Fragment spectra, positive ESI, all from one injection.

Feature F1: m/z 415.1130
70.0654 2
84.0808 2
86.0965 2
116.0705 2
162.0549 86 C9H8NO2+
163.0584 9
208.0604 100 C10H10NO4+
209.0638 11
Call: Ion formula C20H19N2O8+; adduct and structure open. Retention 92 s.

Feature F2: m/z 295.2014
70.0655 24 C4H8N+
84.0808 35 C5H10N+
86.0965 21 C5H12N+
107.0491 18 C7H7O+
130.0862 49 C6H12NO2+
182.0118 31
195.1127 22 C10H15N2O2+
206.1175 100 C12H16NO2+
278.1743 42 C16H24NO3+
295.2010 53 precursor
Call: Best ion formula, uncertain: C16H27N2O3+. Retention 94 s.

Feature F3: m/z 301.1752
70.0654 13 C4H8N+
84.0809 12 C5H10N+
86.0965 43 C5H12N+
89.0598 8 C4H9O2+
116.0706 34 C5H10NO2+
138.0914 12 C8H12NO+
157.1333 12 C8H17N2O+
184.0426 16
199.1802 10 C11H23N2O+
301.1751 100 precursor
Call: Likely formula C14H24N2O5 ([M+H]+, ion C14H25N2O5+). Retention 95 s.

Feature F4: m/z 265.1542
55.0548 6 C4H7+
70.0654 3 C4H8N+
72.0811 100 C4H10N+
73.0843 4
120.0807 11 C8H10N+
122.0712 10
166.0862 15 C9H12NO2+
221.0557 8
247.0712 17
265.1551 5 precursor
Call: Formula C14H20N2O3, ion [M+H]+. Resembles Valylphenylalanine (CC(C)C(N)C(=O)NC(Cc1ccccc1)C(=O)O) but not peak for peak; possibly an isomer. Retention 101 s.

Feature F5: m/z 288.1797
84.0809 13 C5H10N+
86.0965 15 C5H12N+
101.0597 17 C5H9O2+
112.0757 47 C6H10NO+
140.0706 30 C7H10NO2+
170.1176 12 C9H16NO2+
206.1539 19 C13H20NO+
234.1488 13 C14H20NO2+
252.1591 16 C14H22NO3+
288.1798 100 precursor
Call: Likely formula C14H25NO5 ([M+H]+, ion C14H26NO5+). Retention 103 s.

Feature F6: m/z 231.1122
130.0651 16 C9H8N+
146.0600 11 C9H8NO+
158.0965 100 C11H12N+
159.1001 12
168.0807 18 C12H10N+
168.1382 38
186.1488 35
188.0704 31 C11H10NO2+
214.0862 31 C13H12NO2+
231.1126 16 precursor
Call: Ion formula C13H15N2O2+; adduct and structure open. Likely class: Harmala alkaloids. Possibly formed in the source. Retention 113 s.

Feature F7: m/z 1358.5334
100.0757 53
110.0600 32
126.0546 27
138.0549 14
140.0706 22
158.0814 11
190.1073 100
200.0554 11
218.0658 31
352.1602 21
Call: No annotation. Retention 116 s.

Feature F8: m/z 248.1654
55.0547 7 C4H7+
83.0493 3 C5H7O+
84.0808 4 C5H10N+
101.0597 10 C5H9O2+
135.1166 3 C10H15+
147.0915 3
148.1120 34 C10H14N+
155.1178 4
225.0911 7
248.1648 100 precursor
Call: Ion formula C15H22NO2+; adduct and structure open. Retention 119 s.

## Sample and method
Source: Mus musculus
Mass spectrometer: Q Exactive
Preparation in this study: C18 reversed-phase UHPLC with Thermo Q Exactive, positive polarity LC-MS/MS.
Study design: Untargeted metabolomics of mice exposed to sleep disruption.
Sample metadata: strain: C57BL/6N; method: C18 reversed-phase UHPLC, positive mode, Q Exactive; treatment: sleep disruption (group not specified)
Title: ONR MouseStudy
